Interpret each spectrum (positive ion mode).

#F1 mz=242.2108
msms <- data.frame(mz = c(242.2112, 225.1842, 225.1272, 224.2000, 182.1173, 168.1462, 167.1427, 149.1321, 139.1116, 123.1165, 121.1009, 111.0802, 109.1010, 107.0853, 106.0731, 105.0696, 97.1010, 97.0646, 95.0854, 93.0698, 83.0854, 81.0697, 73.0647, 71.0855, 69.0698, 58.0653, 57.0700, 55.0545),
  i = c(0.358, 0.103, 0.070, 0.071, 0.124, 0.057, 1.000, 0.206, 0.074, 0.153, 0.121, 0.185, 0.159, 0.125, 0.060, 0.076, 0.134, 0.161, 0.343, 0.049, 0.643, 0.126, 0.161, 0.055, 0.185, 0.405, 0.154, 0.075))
C14H28NO2+; most likely C14H27NO2 as [M+H]+. No structure assigned. (p = 0.85). tR 318 s.
Peak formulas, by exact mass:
- m/z 55.0545 C4H7+
- m/z 57.0700 C4H9+
- m/z 58.0653 C3H8N+
- m/z 69.0698 C5H9+
- m/z 71.0855 C5H11+
- m/z 73.0647 C4H9O+
- m/z 81.0697 C6H9+
- m/z 83.0854 C6H11+
- m/z 93.0698 C7H9+
- m/z 95.0854 C7H11+
- m/z 97.0646 C6H9O+
- m/z 97.1010 C7H13+
- m/z 105.0696 C8H9+
- m/z 107.0853 C8H11+
- m/z 109.1010 C8H13+
- m/z 111.0802 C7H11O+
- m/z 123.1165 C9H15+
- m/z 139.1116 C9H15O+
- m/z 149.1321 C11H17+ loss of C3H11NO2
- m/z 167.1427 C11H19O+ loss of C3H9NO
- m/z 224.2000 C14H26NO+ loss of H2O
- m/z 225.1842 C14H25O2+ loss of NH3
- m/z 242.2112 C14H28NO2+ (precursor)

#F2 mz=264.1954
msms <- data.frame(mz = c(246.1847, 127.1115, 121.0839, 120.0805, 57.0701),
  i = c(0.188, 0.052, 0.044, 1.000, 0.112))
Composition C16H26NO2+; not identified further. (p = 1.00). tR 319 s.
Peak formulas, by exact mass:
- m/z 57.0701 C4H9+
- m/z 120.0805 C8H10N+
- m/z 127.1115 C8H15O+
- m/z 246.1847 C16H24NO+ loss of H2O

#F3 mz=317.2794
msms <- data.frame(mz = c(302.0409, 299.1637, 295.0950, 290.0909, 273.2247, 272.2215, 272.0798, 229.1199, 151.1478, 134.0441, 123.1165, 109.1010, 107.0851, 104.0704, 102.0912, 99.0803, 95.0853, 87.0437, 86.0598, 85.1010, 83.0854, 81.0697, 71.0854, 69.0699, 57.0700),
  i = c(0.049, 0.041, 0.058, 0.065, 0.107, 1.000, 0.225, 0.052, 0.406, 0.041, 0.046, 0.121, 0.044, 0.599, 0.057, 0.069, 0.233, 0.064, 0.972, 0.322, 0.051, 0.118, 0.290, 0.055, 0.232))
Composition C17H37N2O3+; not identified further. Likely class: Carboxylic acids and derivatives. (p = 0.96). tR 320 s.
Peak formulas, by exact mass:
- m/z 57.0700 C4H9+
- m/z 69.0699 C5H9+
- m/z 71.0854 C5H11+
- m/z 81.0697 C6H9+
- m/z 83.0854 C6H11+
- m/z 85.1010 C6H13+
- m/z 86.0598 C4H8NO+
- m/z 87.0437 C4H7O2+
- m/z 95.0853 C7H11+
- m/z 99.0803 C6H11O+
- m/z 102.0912 C5H12NO+
- m/z 104.0704 C4H10NO2+
- m/z 107.0851 C8H11+
- m/z 109.1010 C8H13+
- m/z 123.1165 C9H15+
- m/z 151.1478 C11H19+
- m/z 272.2215 C15H30NO3+ loss of C2H7N

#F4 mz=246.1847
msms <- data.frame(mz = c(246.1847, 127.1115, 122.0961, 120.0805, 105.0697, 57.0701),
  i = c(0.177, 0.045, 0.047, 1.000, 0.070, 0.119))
Composition C16H24NO+; not identified further. (p = 1.00) Possibly an in-source product of F2. tR 320 s.
Peak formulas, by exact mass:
- m/z 57.0701 C4H9+
- m/z 105.0697 C8H9+
- m/z 120.0805 C8H10N+
- m/z 122.0961 C8H12N+
- m/z 127.1115 C8H15O+
- m/z 246.1847 C16H24NO+ (precursor)

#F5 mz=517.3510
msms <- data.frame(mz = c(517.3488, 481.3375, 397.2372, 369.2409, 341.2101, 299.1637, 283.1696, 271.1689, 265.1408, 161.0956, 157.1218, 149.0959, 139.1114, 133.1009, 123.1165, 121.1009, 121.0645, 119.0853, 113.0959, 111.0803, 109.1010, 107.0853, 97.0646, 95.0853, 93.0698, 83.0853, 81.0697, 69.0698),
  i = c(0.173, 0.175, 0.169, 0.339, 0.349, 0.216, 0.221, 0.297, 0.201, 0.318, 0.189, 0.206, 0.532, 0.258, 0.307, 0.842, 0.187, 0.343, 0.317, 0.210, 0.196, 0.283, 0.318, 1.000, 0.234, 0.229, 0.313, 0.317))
Composition C31H49O6+; not identified further. Likely class: Steroids and steroid derivatives. (p = 1.00). tR 322 s.
Peak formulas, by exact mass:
- m/z 69.0698 C5H9+
- m/z 81.0697 C6H9+
- m/z 83.0853 C6H11+
- m/z 93.0698 C7H9+
- m/z 95.0853 C7H11+
- m/z 97.0646 C6H9O+
- m/z 107.0853 C8H11+
- m/z 109.1010 C8H13+
- m/z 111.0803 C7H11O+
- m/z 113.0959 C7H13O+
- m/z 119.0853 C9H11+
- m/z 121.0645 C8H9O+
- m/z 123.1165 C9H15+
- m/z 133.1009 C10H13+
- m/z 139.1114 C9H15O+
- m/z 149.0959 C10H13O+
- m/z 157.1218 C9H17O2+
- m/z 161.0956 C11H13O+
- m/z 271.1689 C18H23O2+
- m/z 283.1696 C19H23O2+
- m/z 299.1637 C19H23O3+
- m/z 341.2101 C22H29O3+
- m/z 369.2409 C24H33O3+
- m/z 517.3488 C31H49O6+ (precursor)

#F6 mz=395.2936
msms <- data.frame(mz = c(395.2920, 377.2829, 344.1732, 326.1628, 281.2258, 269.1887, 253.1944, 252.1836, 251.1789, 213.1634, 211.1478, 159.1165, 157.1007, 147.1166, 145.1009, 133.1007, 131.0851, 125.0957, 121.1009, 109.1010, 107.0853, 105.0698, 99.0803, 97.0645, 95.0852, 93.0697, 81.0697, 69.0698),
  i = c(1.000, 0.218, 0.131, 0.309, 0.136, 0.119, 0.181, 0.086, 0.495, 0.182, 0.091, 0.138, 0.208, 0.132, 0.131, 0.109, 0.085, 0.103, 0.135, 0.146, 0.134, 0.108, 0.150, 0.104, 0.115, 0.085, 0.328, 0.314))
Composition C27H39O2+; not identified further. (p = 1.00). tR 322 s.
Peak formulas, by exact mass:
- m/z 69.0698 C5H9+
- m/z 81.0697 C6H9+
- m/z 93.0697 C7H9+
- m/z 95.0852 C7H11+
- m/z 97.0645 C6H9O+
- m/z 99.0803 C6H11O+
- m/z 105.0698 C8H9+
- m/z 107.0853 C8H11+
- m/z 109.1010 C8H13+
- m/z 125.0957 C8H13O+
- m/z 131.0851 C10H11+
- m/z 133.1007 C10H13+
- m/z 145.1009 C11H13+
- m/z 147.1166 C11H15+
- m/z 157.1007 C12H13+
- m/z 159.1165 C12H15+
- m/z 211.1478 C16H19+
- m/z 213.1634 C16H21+
- m/z 251.1789 C19H23+
- m/z 253.1944 C19H25+
- m/z 269.1887 C19H25O+
- m/z 281.2258 C21H29+
- m/z 377.2829 C27H37O+ loss of H2O
- m/z 395.2920 C27H39O2+ (precursor)

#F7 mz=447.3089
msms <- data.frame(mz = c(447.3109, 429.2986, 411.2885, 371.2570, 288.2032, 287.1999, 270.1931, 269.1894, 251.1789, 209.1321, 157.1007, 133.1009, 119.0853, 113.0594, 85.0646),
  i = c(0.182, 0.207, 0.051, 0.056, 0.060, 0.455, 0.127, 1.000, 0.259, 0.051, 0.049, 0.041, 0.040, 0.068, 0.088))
Composition C27H43O5+; not identified further. Likely class: Steroids and steroid derivatives. (p = 0.94). tR 322 s.
Peak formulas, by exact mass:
- m/z 85.0646 C5H9O+
- m/z 113.0594 C6H9O2+
- m/z 119.0853 C9H11+
- m/z 133.1009 C10H13+
- m/z 157.1007 C12H13+
- m/z 209.1321 C16H17+
- m/z 269.1894 C19H25O+
- m/z 287.1999 C19H27O2+
- m/z 371.2570 C24H35O3+ loss of C3H8O2
- m/z 411.2885 C27H39O3+ loss of 2 H2O
- m/z 429.2986 C27H41O4+ loss of H2O
- m/z 447.3109 C27H43O5+ (precursor)

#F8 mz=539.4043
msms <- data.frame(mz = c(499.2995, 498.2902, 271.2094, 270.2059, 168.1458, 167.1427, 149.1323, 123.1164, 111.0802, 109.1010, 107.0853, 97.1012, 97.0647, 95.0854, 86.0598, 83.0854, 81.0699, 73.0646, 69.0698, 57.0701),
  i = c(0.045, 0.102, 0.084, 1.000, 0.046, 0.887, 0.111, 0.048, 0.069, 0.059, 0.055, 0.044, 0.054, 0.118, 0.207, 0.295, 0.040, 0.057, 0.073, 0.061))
Composition C30H55N2O6+; not identified further. (p = 0.96). tR 323 s.
Peak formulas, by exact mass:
- m/z 57.0701 C4H9+
- m/z 69.0698 C5H9+
- m/z 73.0646 C4H9O+
- m/z 81.0699 C6H9+
- m/z 83.0854 C6H11+
- m/z 86.0598 C4H8NO+
- m/z 95.0854 C7H11+
- m/z 97.0647 C6H9O+
- m/z 97.1012 C7H13+
- m/z 107.0853 C8H11+
- m/z 109.1010 C8H13+
- m/z 111.0802 C7H11O+
- m/z 123.1164 C9H15+
- m/z 149.1323 C11H17+
- m/z 167.1427 C11H19O+
- m/z 270.2059 C15H28NO3+

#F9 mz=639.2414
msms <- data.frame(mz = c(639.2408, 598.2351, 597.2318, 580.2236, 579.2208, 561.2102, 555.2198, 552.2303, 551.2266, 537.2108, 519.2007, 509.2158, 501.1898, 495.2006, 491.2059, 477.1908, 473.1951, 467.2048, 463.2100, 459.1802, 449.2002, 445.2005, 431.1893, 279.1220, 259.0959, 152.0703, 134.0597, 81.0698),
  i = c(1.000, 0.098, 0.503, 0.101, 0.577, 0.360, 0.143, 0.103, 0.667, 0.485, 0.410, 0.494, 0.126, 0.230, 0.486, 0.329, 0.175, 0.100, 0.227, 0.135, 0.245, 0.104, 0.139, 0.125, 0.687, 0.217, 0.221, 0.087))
[M+H]+ of C34H38O12; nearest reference CC(=O)OC1(C)C(=O)C2=COC3(C=C2C(=C2C(=O)C(C)(OC(C)=O)C(=O)C4=COC5(CCCC(C)O5)CC42)C1=O)CCCC(C)O3, or a close isomer. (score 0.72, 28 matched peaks). tR 324 s.
Peak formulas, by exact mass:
- m/z 81.0698 C6H9+
- m/z 259.0959 C15H15O4+
- m/z 463.2100 C28H31O6+
- m/z 467.2048 C27H31O7+
- m/z 473.1951 C29H29O6+
- m/z 477.1908 C28H29O7+
- m/z 491.2059 C29H31O7+
- m/z 495.2006 C28H31O8+
- m/z 501.1898 C30H29O7+
- m/z 509.2158 C29H33O8+
- m/z 519.2007 C30H31O8+
- m/z 537.2108 C30H33O9+
- m/z 551.2266 C31H35O9+ loss of C3H4O3
- m/z 555.2198 C30H35O10+ loss of C4H4O2
- m/z 561.2102 C32H33O9+ loss of C2H6O3
- m/z 579.2208 C32H35O10+ loss of C2H4O2
- m/z 597.2318 C32H37O11+ loss of C2H2O
- m/z 639.2408 C34H39O12+ (precursor)

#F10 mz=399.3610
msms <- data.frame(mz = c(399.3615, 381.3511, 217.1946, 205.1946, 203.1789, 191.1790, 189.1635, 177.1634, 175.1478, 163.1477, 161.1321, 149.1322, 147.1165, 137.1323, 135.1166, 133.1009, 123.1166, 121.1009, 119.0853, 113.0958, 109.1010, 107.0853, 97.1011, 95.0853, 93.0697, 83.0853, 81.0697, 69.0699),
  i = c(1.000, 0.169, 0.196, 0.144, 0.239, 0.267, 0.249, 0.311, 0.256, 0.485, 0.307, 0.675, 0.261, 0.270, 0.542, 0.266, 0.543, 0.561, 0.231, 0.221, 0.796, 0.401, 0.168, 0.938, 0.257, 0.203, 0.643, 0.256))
Composition C28H47O+; not identified further. (p = 1.00). tR 324 s.
Peak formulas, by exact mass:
- m/z 69.0699 C5H9+
- m/z 81.0697 C6H9+
- m/z 83.0853 C6H11+
- m/z 93.0697 C7H9+
- m/z 95.0853 C7H11+
- m/z 97.1011 C7H13+
- m/z 107.0853 C8H11+
- m/z 109.1010 C8H13+
- m/z 113.0958 C7H13O+
- m/z 119.0853 C9H11+
- m/z 123.1166 C9H15+
- m/z 133.1009 C10H13+
- m/z 135.1166 C10H15+
- m/z 137.1323 C10H17+
- m/z 147.1165 C11H15+
- m/z 149.1322 C11H17+
- m/z 161.1321 C12H17+
- m/z 163.1477 C12H19+
- m/z 175.1478 C13H19+
- m/z 177.1634 C13H21+
- m/z 189.1635 C14H21+
- m/z 191.1790 C14H23+
- m/z 203.1789 C15H23+
- m/z 205.1946 C15H25+
- m/z 217.1946 C16H25+
- m/z 381.3511 C28H45+ loss of H2O
- m/z 399.3615 C28H47O+ (precursor)

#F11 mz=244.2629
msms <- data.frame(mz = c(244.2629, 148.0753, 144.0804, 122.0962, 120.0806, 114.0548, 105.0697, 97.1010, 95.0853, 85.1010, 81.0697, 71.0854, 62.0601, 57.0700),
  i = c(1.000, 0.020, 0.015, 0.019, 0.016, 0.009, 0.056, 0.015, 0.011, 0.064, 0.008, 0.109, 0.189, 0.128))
Composition C15H34NO+; not identified further. (p = 1.00). tR 325 s.
Peak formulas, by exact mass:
- m/z 57.0700 C4H9+
- m/z 62.0601 C2H8NO+
- m/z 71.0854 C5H11+
- m/z 81.0697 C6H9+
- m/z 85.1010 C6H13+
- m/z 95.0853 C7H11+
- m/z 97.1010 C7H13+
- m/z 244.2629 C15H34NO+ (precursor)

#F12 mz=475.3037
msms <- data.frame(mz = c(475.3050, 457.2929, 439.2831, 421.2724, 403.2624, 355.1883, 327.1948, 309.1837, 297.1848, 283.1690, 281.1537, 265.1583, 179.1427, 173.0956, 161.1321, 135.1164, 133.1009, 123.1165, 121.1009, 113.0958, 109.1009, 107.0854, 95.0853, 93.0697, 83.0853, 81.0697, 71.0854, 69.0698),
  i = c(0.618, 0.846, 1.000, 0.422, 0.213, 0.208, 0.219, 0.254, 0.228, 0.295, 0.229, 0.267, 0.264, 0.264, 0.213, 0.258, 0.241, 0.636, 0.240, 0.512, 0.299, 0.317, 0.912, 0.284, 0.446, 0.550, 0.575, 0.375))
Composition C28H43O6+; not identified further. (p = 1.00). tR 325 s.
Peak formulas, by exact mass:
- m/z 69.0698 C5H9+
- m/z 71.0854 C5H11+
- m/z 81.0697 C6H9+
- m/z 83.0853 C6H11+
- m/z 93.0697 C7H9+
- m/z 95.0853 C7H11+
- m/z 107.0854 C8H11+
- m/z 109.1009 C8H13+
- m/z 113.0958 C7H13O+
- m/z 123.1165 C9H15+
- m/z 133.1009 C10H13+
- m/z 135.1164 C10H15+
- m/z 161.1321 C12H17+
- m/z 173.0956 C12H13O+
- m/z 179.1427 C12H19O+
- m/z 283.1690 C19H23O2+
- m/z 297.1848 C20H25O2+
- m/z 327.1948 C21H27O3+
- m/z 403.2624 C28H35O2+ loss of H8O4
- m/z 421.2724 C28H37O3+ loss of 3 H2O
- m/z 439.2831 C28H39O4+ loss of 2 H2O
- m/z 457.2929 C28H41O5+ loss of H2O
- m/z 475.3050 C28H43O6+ (precursor)

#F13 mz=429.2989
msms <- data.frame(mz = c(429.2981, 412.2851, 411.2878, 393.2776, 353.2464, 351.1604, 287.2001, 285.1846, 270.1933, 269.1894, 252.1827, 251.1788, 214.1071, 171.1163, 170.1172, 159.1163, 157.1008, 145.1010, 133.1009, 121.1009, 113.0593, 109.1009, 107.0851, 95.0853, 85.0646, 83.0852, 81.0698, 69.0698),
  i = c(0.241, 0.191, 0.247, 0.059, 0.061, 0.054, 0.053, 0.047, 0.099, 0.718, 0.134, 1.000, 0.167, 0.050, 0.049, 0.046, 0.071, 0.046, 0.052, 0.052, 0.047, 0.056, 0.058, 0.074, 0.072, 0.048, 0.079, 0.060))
Composition C27H41O4+; not identified further. Likely class: Steroids and steroid derivatives. (p = 0.99). tR 325 s.
Peak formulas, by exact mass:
- m/z 69.0698 C5H9+
- m/z 81.0698 C6H9+
- m/z 83.0852 C6H11+
- m/z 85.0646 C5H9O+
- m/z 95.0853 C7H11+
- m/z 107.0851 C8H11+
- m/z 109.1009 C8H13+
- m/z 113.0593 C6H9O2+
- m/z 133.1009 C10H13+
- m/z 145.1010 C11H13+
- m/z 157.1008 C12H13+
- m/z 159.1163 C12H15+
- m/z 171.1163 C13H15+
- m/z 251.1788 C19H23+
- m/z 269.1894 C19H25O+
- m/z 285.1846 C19H25O2+
- m/z 287.2001 C19H27O2+
- m/z 353.2464 C24H33O2+ loss of C3H8O2
- m/z 393.2776 C27H37O2+ loss of 2 H2O
- m/z 411.2878 C27H39O3+ loss of H2O
- m/z 429.2981 C27H41O4+ (precursor)

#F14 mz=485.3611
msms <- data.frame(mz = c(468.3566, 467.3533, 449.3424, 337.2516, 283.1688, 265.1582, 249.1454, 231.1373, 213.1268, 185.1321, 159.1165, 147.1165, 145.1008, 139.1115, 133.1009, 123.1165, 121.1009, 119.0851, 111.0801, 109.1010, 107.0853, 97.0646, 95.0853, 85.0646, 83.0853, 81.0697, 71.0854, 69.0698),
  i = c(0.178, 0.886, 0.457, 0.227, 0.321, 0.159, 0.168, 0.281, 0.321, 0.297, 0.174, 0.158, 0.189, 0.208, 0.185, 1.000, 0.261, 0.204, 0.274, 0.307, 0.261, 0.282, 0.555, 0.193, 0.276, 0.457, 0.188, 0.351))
Composition C31H49O4+; not identified further. (p = 0.99). tR 326 s.
Peak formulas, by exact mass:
- m/z 69.0698 C5H9+
- m/z 71.0854 C5H11+
- m/z 81.0697 C6H9+
- m/z 83.0853 C6H11+
- m/z 85.0646 C5H9O+
- m/z 95.0853 C7H11+
- m/z 97.0646 C6H9O+
- m/z 107.0853 C8H11+
- m/z 109.1010 C8H13+
- m/z 111.0801 C7H11O+
- m/z 119.0851 C9H11+
- m/z 123.1165 C9H15+
- m/z 133.1009 C10H13+
- m/z 139.1115 C9H15O+
- m/z 145.1008 C11H13+
- m/z 147.1165 C11H15+
- m/z 159.1165 C12H15+
- m/z 185.1321 C14H17+
- m/z 213.1268 C15H17O+
- m/z 231.1373 C15H19O2+
- m/z 265.1582 C19H21O+
- m/z 283.1688 C19H23O2+
- m/z 337.2516 C24H33O+

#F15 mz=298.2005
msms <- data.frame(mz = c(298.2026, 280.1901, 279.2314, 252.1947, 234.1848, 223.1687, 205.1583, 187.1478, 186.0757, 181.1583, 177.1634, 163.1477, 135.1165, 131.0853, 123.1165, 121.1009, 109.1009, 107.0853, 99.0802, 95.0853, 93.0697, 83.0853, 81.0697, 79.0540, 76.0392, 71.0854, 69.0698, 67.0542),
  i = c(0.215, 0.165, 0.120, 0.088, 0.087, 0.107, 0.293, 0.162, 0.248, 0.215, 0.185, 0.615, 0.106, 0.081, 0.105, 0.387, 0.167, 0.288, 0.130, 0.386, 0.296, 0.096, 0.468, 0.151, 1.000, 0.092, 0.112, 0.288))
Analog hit: 3-hydroxylauroyl glycine | CCCCCCCCCC(O)CC(=O)NCC(=O)O | [M+H-H2O]+ | delta +42.0106 | +C2H2O. (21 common, 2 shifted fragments) Ion formula C16H28NO4+. The link is tentative. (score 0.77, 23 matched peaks). tR 326 s.
Peak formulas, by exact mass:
- m/z 67.0542 C5H7+
- m/z 69.0698 C5H9+
- m/z 71.0854 C5H11+
- m/z 76.0392 C2H6NO2+
- m/z 79.0540 C6H7+
- m/z 81.0697 C6H9+
- m/z 83.0853 C6H11+
- m/z 93.0697 C7H9+
- m/z 95.0853 C7H11+
- m/z 99.0802 C6H11O+
- m/z 107.0853 C8H11+
- m/z 109.1009 C8H13+
- m/z 123.1165 C9H15+
- m/z 135.1165 C10H15+
- m/z 163.1477 C12H19+
- m/z 181.1583 C12H21O+
- m/z 205.1583 C14H21O+ loss of C2H7NO3
- m/z 223.1687 C14H23O2+ loss of C2H5NO2
- m/z 252.1947 C15H26NO2+ loss of CH2O2
- m/z 280.1901 C16H26NO3+ loss of H2O
- m/z 298.2026 C16H28NO4+ (precursor)

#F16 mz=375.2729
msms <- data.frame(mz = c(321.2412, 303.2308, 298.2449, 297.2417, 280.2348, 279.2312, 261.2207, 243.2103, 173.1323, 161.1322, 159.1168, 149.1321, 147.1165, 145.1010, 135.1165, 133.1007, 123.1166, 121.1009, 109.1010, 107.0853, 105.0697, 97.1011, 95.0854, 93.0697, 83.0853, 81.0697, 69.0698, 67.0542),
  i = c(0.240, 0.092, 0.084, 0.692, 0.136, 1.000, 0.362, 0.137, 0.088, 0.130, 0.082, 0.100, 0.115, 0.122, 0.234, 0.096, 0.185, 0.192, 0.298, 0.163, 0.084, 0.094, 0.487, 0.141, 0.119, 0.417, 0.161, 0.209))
C20H39O6+; most likely C20H38O6 as [M+H]+. No structure assigned. Likely class: Fatty Acyls. (p = 0.99). tR 326 s.
Peak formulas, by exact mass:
- m/z 67.0542 C5H7+
- m/z 69.0698 C5H9+
- m/z 81.0697 C6H9+
- m/z 83.0853 C6H11+
- m/z 93.0697 C7H9+
- m/z 95.0854 C7H11+
- m/z 97.1011 C7H13+
- m/z 105.0697 C8H9+
- m/z 107.0853 C8H11+
- m/z 109.1010 C8H13+
- m/z 123.1166 C9H15+
- m/z 133.1007 C10H13+
- m/z 135.1165 C10H15+
- m/z 145.1010 C11H13+
- m/z 147.1165 C11H15+
- m/z 149.1321 C11H17+
- m/z 159.1168 C12H15+
- m/z 161.1322 C12H17+
- m/z 173.1323 C13H17+
- m/z 243.2103 C18H27+
- m/z 261.2207 C18H29O+
- m/z 279.2312 C18H31O2+ loss of C2H8O4
- m/z 297.2417 C18H33O3+ loss of C2H6O3
- m/z 303.2308 C20H31O2+ loss of H8O4
- m/z 321.2412 C20H33O3+ loss of 3 H2O

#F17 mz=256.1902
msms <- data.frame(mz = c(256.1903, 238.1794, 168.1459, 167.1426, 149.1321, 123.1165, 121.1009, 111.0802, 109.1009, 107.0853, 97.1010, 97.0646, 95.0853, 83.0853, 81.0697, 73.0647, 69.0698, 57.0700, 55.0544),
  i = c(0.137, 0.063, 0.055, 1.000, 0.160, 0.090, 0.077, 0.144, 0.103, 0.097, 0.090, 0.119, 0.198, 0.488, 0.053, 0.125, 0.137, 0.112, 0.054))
Composition C14H26NO3+; not identified further. (p = 1.00). tR 327 s.
Peak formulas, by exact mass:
- m/z 55.0544 C4H7+
- m/z 57.0700 C4H9+
- m/z 69.0698 C5H9+
- m/z 73.0647 C4H9O+
- m/z 81.0697 C6H9+
- m/z 83.0853 C6H11+
- m/z 95.0853 C7H11+
- m/z 97.0646 C6H9O+
- m/z 97.1010 C7H13+
- m/z 107.0853 C8H11+
- m/z 109.1009 C8H13+
- m/z 111.0802 C7H11O+
- m/z 123.1165 C9H15+
- m/z 149.1321 C11H17+
- m/z 167.1426 C11H19O+ loss of C3H7NO2
- m/z 238.1794 C14H24NO2+ loss of H2O
- m/z 256.1903 C14H26NO3+ (precursor)

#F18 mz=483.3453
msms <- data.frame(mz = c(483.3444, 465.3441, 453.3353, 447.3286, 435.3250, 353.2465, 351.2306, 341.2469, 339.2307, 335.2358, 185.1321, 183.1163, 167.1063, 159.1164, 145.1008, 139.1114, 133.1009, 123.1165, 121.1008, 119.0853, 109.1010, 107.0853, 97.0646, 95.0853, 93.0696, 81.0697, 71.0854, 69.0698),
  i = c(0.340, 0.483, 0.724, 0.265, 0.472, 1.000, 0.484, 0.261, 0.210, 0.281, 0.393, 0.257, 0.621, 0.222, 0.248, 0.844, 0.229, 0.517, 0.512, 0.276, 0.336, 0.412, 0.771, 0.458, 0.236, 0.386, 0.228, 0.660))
Composition C31H47O4+; not identified further. (p = 1.00). tR 327 s.
Peak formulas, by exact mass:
- m/z 69.0698 C5H9+
- m/z 71.0854 C5H11+
- m/z 81.0697 C6H9+
- m/z 93.0696 C7H9+
- m/z 95.0853 C7H11+
- m/z 97.0646 C6H9O+
- m/z 107.0853 C8H11+
- m/z 109.1010 C8H13+
- m/z 119.0853 C9H11+
- m/z 123.1165 C9H15+
- m/z 133.1009 C10H13+
- m/z 139.1114 C9H15O+
- m/z 145.1008 C11H13+
- m/z 159.1164 C12H15+
- m/z 167.1063 C10H15O2+
- m/z 183.1163 C14H15+
- m/z 185.1321 C14H17+
- m/z 335.2358 C24H31O+
- m/z 339.2307 C23H31O2+
- m/z 341.2469 C23H33O2+
- m/z 351.2306 C24H31O2+
- m/z 353.2465 C24H33O2+
- m/z 435.3250 C30H43O2+ loss of CH4O2
- m/z 453.3353 C30H45O3+ loss of CH2O
- m/z 483.3444 C31H47O4+ (precursor)

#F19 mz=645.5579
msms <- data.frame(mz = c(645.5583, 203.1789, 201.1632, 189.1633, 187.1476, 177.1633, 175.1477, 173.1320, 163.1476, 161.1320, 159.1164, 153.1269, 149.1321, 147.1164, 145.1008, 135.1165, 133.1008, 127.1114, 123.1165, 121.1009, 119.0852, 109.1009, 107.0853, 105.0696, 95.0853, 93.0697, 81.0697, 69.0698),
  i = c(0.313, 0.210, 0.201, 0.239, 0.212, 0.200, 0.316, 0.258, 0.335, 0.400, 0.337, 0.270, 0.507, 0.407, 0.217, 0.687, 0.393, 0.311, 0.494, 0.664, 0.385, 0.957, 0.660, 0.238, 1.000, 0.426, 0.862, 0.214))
The ion is best explained as C45H73O2+. tR 328 s.
Peak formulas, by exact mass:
- m/z 69.0698 C5H9+
- m/z 81.0697 C6H9+
- m/z 93.0697 C7H9+
- m/z 95.0853 C7H11+
- m/z 105.0696 C8H9+
- m/z 107.0853 C8H11+
- m/z 109.1009 C8H13+
- m/z 119.0852 C9H11+
- m/z 123.1165 C9H15+
- m/z 127.1114 C8H15O+
- m/z 133.1008 C10H13+
- m/z 135.1165 C10H15+
- m/z 145.1008 C11H13+
- m/z 147.1164 C11H15+
- m/z 149.1321 C11H17+
- m/z 153.1269 C10H17O+
- m/z 159.1164 C12H15+
- m/z 161.1320 C12H17+
- m/z 163.1476 C12H19+
- m/z 173.1320 C13H17+
- m/z 175.1477 C13H19+
- m/z 177.1633 C13H21+
- m/z 187.1476 C14H19+
- m/z 189.1633 C14H21+
- m/z 201.1632 C15H21+
- m/z 203.1789 C15H23+
- m/z 645.5583 C45H73O2+ (precursor)

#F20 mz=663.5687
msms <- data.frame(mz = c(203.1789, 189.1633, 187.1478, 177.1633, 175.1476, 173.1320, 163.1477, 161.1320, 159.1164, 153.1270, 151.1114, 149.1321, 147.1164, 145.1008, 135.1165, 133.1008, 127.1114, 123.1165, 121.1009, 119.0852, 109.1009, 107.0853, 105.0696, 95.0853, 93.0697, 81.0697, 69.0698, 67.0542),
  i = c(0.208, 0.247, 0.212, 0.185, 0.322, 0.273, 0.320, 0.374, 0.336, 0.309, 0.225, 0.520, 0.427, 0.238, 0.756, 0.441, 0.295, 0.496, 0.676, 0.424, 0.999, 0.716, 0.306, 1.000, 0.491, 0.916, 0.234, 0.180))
Best ion formula, uncertain: C45H75O3+. (p = 0.59). tR 328 s.
Peak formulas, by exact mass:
- m/z 67.0542 C5H7+
- m/z 69.0698 C5H9+
- m/z 81.0697 C6H9+
- m/z 93.0697 C7H9+
- m/z 95.0853 C7H11+
- m/z 105.0696 C8H9+
- m/z 107.0853 C8H11+
- m/z 109.1009 C8H13+
- m/z 119.0852 C9H11+
- m/z 123.1165 C9H15+
- m/z 127.1114 C8H15O+
- m/z 133.1008 C10H13+
- m/z 135.1165 C10H15+
- m/z 145.1008 C11H13+
- m/z 147.1164 C11H15+
- m/z 149.1321 C11H17+
- m/z 151.1114 C10H15O+
- m/z 153.1270 C10H17O+
- m/z 159.1164 C12H15+
- m/z 161.1320 C12H17+
- m/z 163.1477 C12H19+
- m/z 173.1320 C13H17+
- m/z 175.1476 C13H19+
- m/z 177.1633 C13H21+
- m/z 187.1478 C14H19+
- m/z 189.1633 C14H21+
- m/z 203.1789 C15H23+

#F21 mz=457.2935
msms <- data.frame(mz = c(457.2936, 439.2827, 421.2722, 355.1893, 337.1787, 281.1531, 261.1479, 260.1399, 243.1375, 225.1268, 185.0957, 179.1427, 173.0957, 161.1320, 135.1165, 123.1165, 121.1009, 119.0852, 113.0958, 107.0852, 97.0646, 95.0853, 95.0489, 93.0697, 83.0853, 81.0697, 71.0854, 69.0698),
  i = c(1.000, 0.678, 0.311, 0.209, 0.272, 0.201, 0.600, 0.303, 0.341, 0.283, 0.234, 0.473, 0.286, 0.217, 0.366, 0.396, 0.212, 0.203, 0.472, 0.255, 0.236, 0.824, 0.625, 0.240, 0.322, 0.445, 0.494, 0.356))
Composition C28H41O5+; not identified further. Likely class: Steroids and steroid derivatives. (p = 1.00). tR 329 s.
Peak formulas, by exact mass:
- m/z 69.0698 C5H9+
- m/z 71.0854 C5H11+
- m/z 81.0697 C6H9+
- m/z 83.0853 C6H11+
- m/z 93.0697 C7H9+
- m/z 95.0489 C6H7O+
- m/z 95.0853 C7H11+
- m/z 97.0646 C6H9O+
- m/z 107.0852 C8H11+
- m/z 113.0958 C7H13O+
- m/z 119.0852 C9H11+
- m/z 123.1165 C9H15+
- m/z 135.1165 C10H15+
- m/z 161.1320 C12H17+
- m/z 173.0957 C12H13O+
- m/z 179.1427 C12H19O+
- m/z 185.0957 C13H13O+
- m/z 225.1268 C16H17O+
- m/z 243.1375 C16H19O2+
- m/z 260.1399 C16H20O3+•
- m/z 261.1479 C16H21O3+
- m/z 281.1531 C19H21O2+
- m/z 355.1893 C22H27O4+
- m/z 421.2722 C28H37O3+ loss of 2 H2O
- m/z 439.2827 C28H39O4+ loss of H2O
- m/z 457.2936 C28H41O5+ (precursor)

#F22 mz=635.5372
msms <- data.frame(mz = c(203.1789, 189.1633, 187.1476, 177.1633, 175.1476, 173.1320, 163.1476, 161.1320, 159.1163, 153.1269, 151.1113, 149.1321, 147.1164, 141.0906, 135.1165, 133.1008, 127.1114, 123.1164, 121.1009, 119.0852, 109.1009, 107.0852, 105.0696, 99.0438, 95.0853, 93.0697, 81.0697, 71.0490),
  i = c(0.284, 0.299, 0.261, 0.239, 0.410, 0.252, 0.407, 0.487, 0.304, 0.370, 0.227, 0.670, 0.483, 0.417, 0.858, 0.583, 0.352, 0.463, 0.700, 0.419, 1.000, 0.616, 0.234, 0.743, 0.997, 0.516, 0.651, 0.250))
Precursor ion composition C43H71O3+; no structure assigned. tR 330 s.
Peak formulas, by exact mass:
- m/z 71.0490 C4H7O+
- m/z 81.0697 C6H9+
- m/z 93.0697 C7H9+
- m/z 95.0853 C7H11+
- m/z 99.0438 C5H7O2+
- m/z 105.0696 C8H9+
- m/z 107.0852 C8H11+
- m/z 109.1009 C8H13+
- m/z 119.0852 C9H11+
- m/z 123.1164 C9H15+
- m/z 127.1114 C8H15O+
- m/z 133.1008 C10H13+
- m/z 135.1165 C10H15+
- m/z 141.0906 C8H13O2+
- m/z 147.1164 C11H15+
- m/z 149.1321 C11H17+
- m/z 151.1113 C10H15O+
- m/z 153.1269 C10H17O+
- m/z 159.1163 C12H15+
- m/z 161.1320 C12H17+
- m/z 163.1476 C12H19+
- m/z 173.1320 C13H17+
- m/z 175.1476 C13H19+
- m/z 177.1633 C13H21+
- m/z 187.1476 C14H19+
- m/z 189.1633 C14H21+
- m/z 203.1789 C15H23+

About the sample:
Organism: Alternaria
Mass spectrometer: Q Exactive
Study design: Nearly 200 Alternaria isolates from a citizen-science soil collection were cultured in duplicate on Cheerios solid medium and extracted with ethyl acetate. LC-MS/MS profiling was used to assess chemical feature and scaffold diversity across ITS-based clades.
Extract: ethyl acetate
Time: 3 weeks
Method: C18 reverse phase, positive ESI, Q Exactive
Material: fungal culture extract
Title: Chemical and Genetic Fungal Diversity
Keywords: LCMS, ALTERNARIA
